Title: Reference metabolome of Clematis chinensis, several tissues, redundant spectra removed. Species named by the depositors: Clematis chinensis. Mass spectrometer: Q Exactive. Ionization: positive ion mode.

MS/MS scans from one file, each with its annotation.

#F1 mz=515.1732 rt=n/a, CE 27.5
+ [0-5%]: 55.078 / 57.052 / 70.066 / 85.029 [C4H5O2+] / 169.048 [C6H10NaO4+] / 185.042 [C6H10NaO5+] / 207.063 [C9H12NaO4+] / 220.117 / 221.121 / 243.084 [C9H16NaO6+] / 369.115 [C15H22NaO9+] / 430.087 / 438.535
++ [5-20%]: 206.055 [C9H11NaO4+•] / 331.099 [C12H20NaO9+]
++++ [50-100%]: 515.173 [C21H32NaO13+ (precursor)]
Call: C21H32NaO13+; most likely C21H32O13 as [M+Na]+. No structure assigned. Likely class: Organooxygen compounds.

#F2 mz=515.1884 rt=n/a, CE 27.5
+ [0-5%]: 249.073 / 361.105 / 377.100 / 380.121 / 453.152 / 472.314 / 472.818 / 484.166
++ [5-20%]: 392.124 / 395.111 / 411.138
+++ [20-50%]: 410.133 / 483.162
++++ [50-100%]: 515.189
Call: No confident match or formula.

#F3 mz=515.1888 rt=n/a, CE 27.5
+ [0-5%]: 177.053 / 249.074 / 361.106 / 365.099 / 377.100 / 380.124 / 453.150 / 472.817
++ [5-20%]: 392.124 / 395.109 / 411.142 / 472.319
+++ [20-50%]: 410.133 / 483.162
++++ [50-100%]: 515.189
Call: No confident match or formula.

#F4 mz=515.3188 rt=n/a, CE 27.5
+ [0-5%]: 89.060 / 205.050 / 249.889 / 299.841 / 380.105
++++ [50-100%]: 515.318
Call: No annotation.

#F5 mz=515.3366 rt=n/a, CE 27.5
+++ [20-50%]: 67.055 [C5H7+] / 109.101 [C8H13+] / 131.085 [C10H11+] / 145.086 [C7H13O3+] / 145.101 [C11H13+] / 175.112 [C12H15O+] / 455.316 [C29H43O4+ (C2H4O2 lost)]
++++ [50-100%]: 79.055 [C6H7+] / 81.071 [C6H9+] / 91.055 [C7H7+] / 93.070 [C7H9+] / 95.086 [C7H11+] / 105.070 [C8H9+] / 107.086 [C8H11+] / 119.086 [C9H11+] / 121.065 [C8H9O+] / 121.101 [C9H13+] / 173.096 [C12H13O+]
Call: The ion is C31H47O6+.

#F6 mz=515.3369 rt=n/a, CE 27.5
+++ [20-50%]: 67.055 [C5H7+] / 109.101 [C8H13+] / 121.065 [C8H9O+] / 145.101 [C11H13+] / 175.112 [C12H15O+] / 315.195 [C20H27O3+] / 317.211 [C20H29O3+] / 455.315 [C29H43O4+ (C2H4O2 lost)]
++++ [50-100%]: 79.055 [C6H7+] / 81.071 [C6H9+] / 91.055 [C7H7+] / 93.070 [C7H9+] / 95.086 [C7H11+] / 105.070 [C8H9+] / 107.086 [C8H11+] / 119.086 [C9H11+] / 121.101 [C9H13+] / 173.096 [C12H13O+]
Call: The ion is C31H47O6+.

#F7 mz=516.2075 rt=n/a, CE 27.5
++ [5-20%]: 85.065 [C5H9O+] / 113.060 [C6H9O2+] / 127.075 [C7H11O2+] / 131.070 [C6H11O3+] / 147.044 [C9H7O2+] / 191.091 [C8H15O5+]
+++ [20-50%]: 71.050 [C4H7O+]
++++ [50-100%]: 145.086 [C7H13O3+]
Call: Ion C23H34NO12+; neutral C23H30O12, RDBE 9; structure open.

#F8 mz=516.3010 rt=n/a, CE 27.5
++ [5-20%]: 57.071 [C4H9+] / 69.034 [C4H5O+] / 69.071 [C5H9+] / 97.029 [C5H5O2+] / 107.049 [C7H7O+] / 109.029 [C6H5O2+] / 127.039 [C6H7O3+] / 145.049 [C6H9O4+] / 163.060 [C6H11O5+] / 165.128 [C11H17O+] / 175.169 [C10H23O2+] / 209.153 [C13H21O2+] / 272.123
+++ [20-50%]: 55.055 [C4H7+] / 85.029 [C4H5O2+] / 97.101 [C7H13+]
++++ [50-100%]: 83.086 [C6H11+] / 157.159 [C10H21O+]
Call: C22H46NO12+; most likely C22H42O12 as [M+NH4]+. No structure assigned. Likely class: Fatty Acyls.

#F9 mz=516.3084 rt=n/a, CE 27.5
++ [5-20%]: 60.082 [C3H10N+]
+++ [20-50%]: 86.097 [C5H12N+] / 125.000 [C2H6O4P+]
++++ [50-100%]: 184.073 [C5H15NO4P+]
Call: Lipid: LPC 18:4 (C26H46NO7P, [M+H]+).

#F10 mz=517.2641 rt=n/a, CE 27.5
++ [5-20%]: 69.034 [C4H5O+] / 81.071 [C6H9+] / 83.061 / 85.029 [C4H5O2+] / 109.101 [C8H13+] / 125.096 [C8H13O+] / 130.050 / 135.080 [C9H11O+] / 149.096 [C10H13O+] / 149.133 [C11H17+]
+++ [20-50%]: 84.045 / 95.086 [C7H11+] / 107.086 [C8H11+] / 121.101 [C9H13+] / 129.066
++++ [50-100%]: 151.112 [C10H15O+] / 191.143 [C13H19O+] / 209.153 [C13H21O2+]
Call: The ion is C25H41O11+. Likely class: Fatty Acyls.

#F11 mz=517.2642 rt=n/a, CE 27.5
++ [5-20%]: 69.071 [C5H9+] / 83.061 / 85.029 [C4H5O2+] / 93.070 [C7H9+] / 133.101 [C10H13+] / 149.133 [C11H17+]
+++ [20-50%]: 81.071 [C6H9+] / 84.045 / 95.086 [C7H11+] / 107.086 [C8H11+] / 109.101 [C8H13+] / 121.101 [C9H13+] / 129.066 / 130.050 / 147.076
++++ [50-100%]: 151.112 [C10H15O+] / 191.143 [C13H19O+] / 209.153 [C13H21O2+]
Call: C25H41O11+; most likely C25H40O11 as [M+H]+. No structure assigned. Likely class: Fatty Acyls.

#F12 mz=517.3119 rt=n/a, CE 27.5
++ [5-20%]: 101.071 [C4H9N2O+] / 133.101 [C10H13+] / 137.096 [C9H13O+] / 289.216 [C19H29O2+]
+++ [20-50%]: 69.071 [C5H9+] / 81.070 [C6H9+] / 83.061 [C4H7N2+] / 93.070 [C7H9+] / 95.086 [C7H11+] / 97.102 [C7H13+] / 107.086 [C8H11+] / 109.101 [C8H13+] / 139.112 [C9H15O+] / 317.210
++++ [50-100%]: 84.045 [C4H6NO+] / 129.066 [C5H9N2O2+] / 130.050 [C5H8NO3+] / 147.076 [C5H11N2O3+]
Call: C25H45N2O9+; most likely C25H44N2O9 as [M+H]+. No structure assigned. Likely class: Carboxylic acids and derivatives.

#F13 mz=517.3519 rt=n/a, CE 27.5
+++ [20-50%]: 55.055 [C4H7+] / 81.034 [C5H5O+] / 83.086 [C6H11+] / 93.070 [C7H9+] / 95.050 [C6H7O+] / 95.086 [C7H11+] / 105.070 [C8H9+] / 107.086 [C8H11+] / 109.101 [C8H13+] / 119.085 [C9H11+] / 131.085 [C10H11+] / 133.101 [C10H13+]
++++ [50-100%]: 67.055 [C5H7+] / 79.055 [C6H7+] / 81.071 [C6H9+] / 91.055 [C7H7+] / 499.341 [C31H47O5+ (H2O lost)] / 517.352 [C31H49O6+ (precursor)]
Call: The ion is C31H49O6+.

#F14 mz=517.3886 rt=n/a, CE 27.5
++ [5-20%]: 69.071 [C5H9+] / 145.101 [C11H13+] / 147.117 [C11H15+] / 159.117 [C12H15+] / 499.378 [C32H51O4+ (H2O lost)]
+++ [20-50%]: 67.055 [C5H7+] / 79.055 [C6H7+] / 81.070 [C6H9+] / 91.055 [C7H7+] / 93.070 [C7H9+] / 95.086 [C7H11+] / 105.070 [C8H9+] / 107.086 [C8H11+] / 119.086 [C9H11+] / 121.101 [C9H13+] / 131.085 [C10H11+] / 133.101 [C10H13+]
++++ [50-100%]: 517.388 [C32H53O5+ (precursor)]
Call: The ion is C32H53O5+.

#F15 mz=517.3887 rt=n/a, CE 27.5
++ [5-20%]: 69.071 [C5H9+] / 109.101 [C8H13+] / 121.101 [C9H13+] / 131.085 [C10H11+] / 133.101 [C10H13+] / 145.101 [C11H13+] / 159.116 [C12H15+] / 499.379 [C32H51O4+ (H2O lost)]
+++ [20-50%]: 67.055 [C5H7+] / 79.055 [C6H7+] / 81.071 [C6H9+] / 91.055 [C7H7+] / 93.070 [C7H9+] / 95.086 [C7H11+] / 105.070 [C8H9+] / 107.086 [C8H11+] / 119.086 [C9H11+]
++++ [50-100%]: 517.388 [C32H53O5+ (precursor)]
Call: The ion is C32H53O5+.

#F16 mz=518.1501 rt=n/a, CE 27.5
++ [5-20%]: 57.034 [C3H5O+] / 69.034 [C4H5O+] / 97.029 [C5H5O2+] / 127.039 [C6H7O3+] / 145.049 [C6H9O4+] / 147.044 [C9H7O2+] / 163.039 [C9H7O3+] / 205.050 [C11H9O4+] / 215.033 [C12H7O4+] / 231.028 [C12H7O5+] / 261.039 [C13H9O6+] / 321.060 [C15H13O8+]
+++ [20-50%]: 85.029 [C4H5O2+] / 131.070 [C6H11O3+] / 279.050 [C13H11O7+] / 291.049 [C14H11O7+] / 339.070 [C15H15O9+]
++++ [50-100%]: 203.034 [C11H7O4+]
Call: C21H28NO14+; most likely C21H24O14 as [M+NH4]+. No structure assigned.

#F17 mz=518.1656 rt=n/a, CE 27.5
+ [0-5%]: 120.081 [C8H10N+] / 141.069 [C11H9+] / 165.079 / 500.155 [C25H26NO10+ (H2O lost)]
++ [5-20%]: 83.050 [C5H7O+] / 111.044 [C6H7O2+] / 134.060 [C8H8NO+] / 169.065 [C12H9O+] / 197.060 [C13H9O2+] / 271.060 [C15H11O5+] / 326.103 [C18H16NO5+] / 445.112 [C22H21O10+ (C3H7NO lost)]
+++ [20-50%]: 133.052 [C8H7NO+•] / 225.054 [C14H9O3+] / 518.161 [C25H28NO11+ (precursor)]
++++ [50-100%]: 74.061 [C3H8NO+] / 148.076 [C9H10NO+] / 253.049 [C15H9O4+]
Call: Ion formula probably C25H28NO11+.

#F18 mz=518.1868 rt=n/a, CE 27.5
++ [5-20%]: 97.029 [C5H5O2+] / 103.039 [C4H7O3+] / 127.039 [C6H7O3+] / 145.049 [C6H9O4+] / 163.060 [C6H11O5+] / 177.054 [C10H9O3+]
+++ [20-50%]: 85.029 [C4H5O2+]
++++ [50-100%]: 117.055 [C5H9O3+]
Call: Ion formula probably C22H32NO13+.
Candidates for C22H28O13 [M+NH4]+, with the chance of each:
- OCC1OC(Oc2cc(O)c(OC3OC(CO)C(O)C(O)C3O)c3ccccc23)C(O)C(O)C1O 0.13
- Cc1cc(=O)oc2cc(OC3OC(CO)C(O)C(O)C3OC3OC(CO)C(O)C(O)C3O)ccc12 0.05
- something else 0.82

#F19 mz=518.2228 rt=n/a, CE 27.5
+ [0-5%]: 53.039 [C4H5+] / 163.075 [C10H11O2+]
++ [5-20%]: 69.034 [C4H5O+] / 71.050 [C4H7O+] / 73.029 [C3H5O2+] / 81.034 [C5H5O+] / 154.062 / 187.060 [C8H11O5+] / 195.101 [C11H15O3+] / 271.081 [C12H15O7+]
+++ [20-50%]: 97.029 [C5H5O2+] / 99.044 [C5H7O2+] / 109.029 [C6H5O2+] / 163.060 [C6H11O5+]
++++ [50-100%]: 85.029 [C4H5O2+] / 103.039 [C4H7O3+] / 127.039 [C6H7O3+] / 145.049 [C6H9O4+]
Call: C23H36NO12+; most likely C23H32O12 as [M+NH4]+. No structure assigned. Likely class: Saccharolipids.
Candidates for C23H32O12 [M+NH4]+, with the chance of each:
- C=CCc1cc(OC)c(OC2OC(COC(=O)CC(C)(O)CC(=O)O)C(O)C(O)C2O)c(OC)c1 (in silico) 0.13
- something else 0.87

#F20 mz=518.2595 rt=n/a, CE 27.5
++ [5-20%]: 91.055 [C7H7+]
+++ [20-50%]: 69.071 [C5H9+] / 79.055 [C6H7+] / 81.071 [C6H9+] / 121.101 [C9H13+] / 179.107 [C11H15O2+] / 217.158 / 235.170 [C15H23O2+] / 518.265 [C24H40NO11+ (precursor)]
++++ [50-100%]: 93.070 [C7H9+] / 95.086 [C7H11+] / 105.070 [C8H9+] / 107.086 [C8H11+] / 119.086 [C9H11+] / 133.101 [C10H13+] / 135.116 [C10H15+] / 147.117 [C11H15+] / 189.163 [C14H21+]
Call: C24H40NO11+; most likely C24H36O11 as [M+NH4]+. No structure assigned.

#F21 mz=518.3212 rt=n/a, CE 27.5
+ [0-5%]: 57.071 [C4H9+] / 71.074
++ [5-20%]: 60.082 [C3H10N+] / 146.981 [C2H5NaO4P+] / 313.273 [C19H37O3+] / 518.320 [C24H50NNaO7P+ (precursor)]
+++ [20-50%]: 86.097 [C5H12N+] / 459.247 [C21H41NaO7P+ (C3H9N lost)]
++++ [50-100%]: 104.107 [C5H14NO+]
Call: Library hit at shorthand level: LPC 16:0 | C24H50NO7P | [M+Na]+. The spectrum gives chain length, not branching or attachment site. Belongs to lysophosphatidylcholine.

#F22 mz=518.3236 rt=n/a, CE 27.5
++ [5-20%]: 60.082 [C3H10N+] / 71.074 / 500.312 [C26H47NO6P+ (H2O lost)]
+++ [20-50%]: 86.097 [C5H12N+] / 125.000 [C2H6O4P+] / 518.323 [C26H49NO7P+ (precursor)]
++++ [50-100%]: 104.107 [C5H14NO+] / 184.073 [C5H15NO4P+]
Call: Lipid: LPC 18:3 (C26H48NO7P, [M+H]+).

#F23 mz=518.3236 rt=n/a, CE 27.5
++ [5-20%]: 60.082 [C3H10N+]
+++ [20-50%]: 86.097 [C5H12N+] / 125.000 [C2H6O4P+]
++++ [50-100%]: 184.073 [C5H15NO4P+]
Call: [M+H]+ of LPC 18:3, C26H48NO7P (rule-based lipid annotation).

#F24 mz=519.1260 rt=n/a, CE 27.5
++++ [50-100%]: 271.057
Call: No confident match or formula.

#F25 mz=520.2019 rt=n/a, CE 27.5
+ [0-5%]: 85.029 [C4H5O2+] / 97.029 [C5H5O2+] / 191.091 [C8H15O5+]
++ [5-20%]: 85.065 [C5H9O+] / 113.060 [C6H9O2+] / 127.075 [C7H11O2+] / 131.070 [C6H11O3+] / 191.143 [C13H19O+]
+++ [20-50%]: 71.050 [C4H7O+]
++++ [50-100%]: 145.086 [C7H13O3+]
Call: Ion C22H34NO13+; neutral C22H30O13, RDBE 8; structure open.

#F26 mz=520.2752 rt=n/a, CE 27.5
++ [5-20%]: 85.029 [C4H5O2+] / 91.055 [C7H7+] / 95.086 [C7H11+] / 97.029 [C5H5O2+] / 109.065 [C7H9O+] / 121.101 [C9H13+] / 125.096 [C8H13O+] / 131.085 / 133.049 [C5H9O4+] / 133.101 [C10H13+] / 135.080 [C9H11O+] / 149.096 / 153.091 [C9H13O2+] / 173.132 [C13H17+]
+++ [20-50%]: 69.034 [C4H5O+] / 107.086 [C8H11+]
++++ [50-100%]: 191.143 [C13H19O+] / 209.153 [C13H21O2+]
Call: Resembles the [M+NH4]+ spectrum of a known compound (CC(C=CC1(O)C(C)CC(=O)CC1(C)C)OC1OC(COC2OCC(O)C(O)C2O)C(O)C(O)C1O, m/z 538.2858); the precursor differs by -H2O. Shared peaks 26, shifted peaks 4. That gives C24H42NO11+. The link is tentative.

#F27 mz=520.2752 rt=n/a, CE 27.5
+++ [20-50%]: 67.055 [C5H7+] / 85.029 [C4H5O2+] / 91.054 [C7H7+] / 95.086 [C7H11+] / 131.086 [C10H11+] / 133.101 [C10H13+] / 135.117 [C10H15+] / 137.060 [C8H9O2+] / 201.163 [C15H21+] / 219.174 [C15H23O+]
++++ [50-100%]: 81.070 [C6H9+] / 93.070 [C7H9+] / 105.070 [C8H9+] / 107.086 [C8H11+] / 109.101 [C8H13+] / 119.086 [C9H11+] / 121.101 [C9H13+] / 145.101 [C11H13+]
Call: C24H42NO11+; most likely C24H38O11 as [M+NH4]+. No structure assigned.

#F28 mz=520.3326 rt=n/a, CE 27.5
++ [5-20%]: 87.045 [C4H7O2+] / 503.305 [C22H47O12+ (NH3 lost)]
+++ [20-50%]: 177.112 [C8H17O4+ from *CCOCCOCCOCCO]
++++ [50-100%]: 89.060 [C4H9O2+ from *CCOCCO] / 133.086 [C6H13O3+ from *CCOCCOCCO]
Call: C22H46O12, seen as [M+NH4]+. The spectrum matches undecaethylene glycol, OCCOCCOCCOCCOCCOCCOCCOCCOCCOCCOCCO (MSI level 2). Class: Organic oxygen compounds > Organooxygen compounds.

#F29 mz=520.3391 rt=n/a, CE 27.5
+ [0-5%]: 98.984 [H4O4P+]
++ [5-20%]: 60.082 [C3H10N+]
+++ [20-50%]: 86.097 [C5H12N+] / 125.000 [C2H6O4P+]
++++ [50-100%]: 184.073 [C5H15NO4P+]
Call: lysophosphatidylcholine; LPC 18:2; C26H50NO7P; [M+H]+.
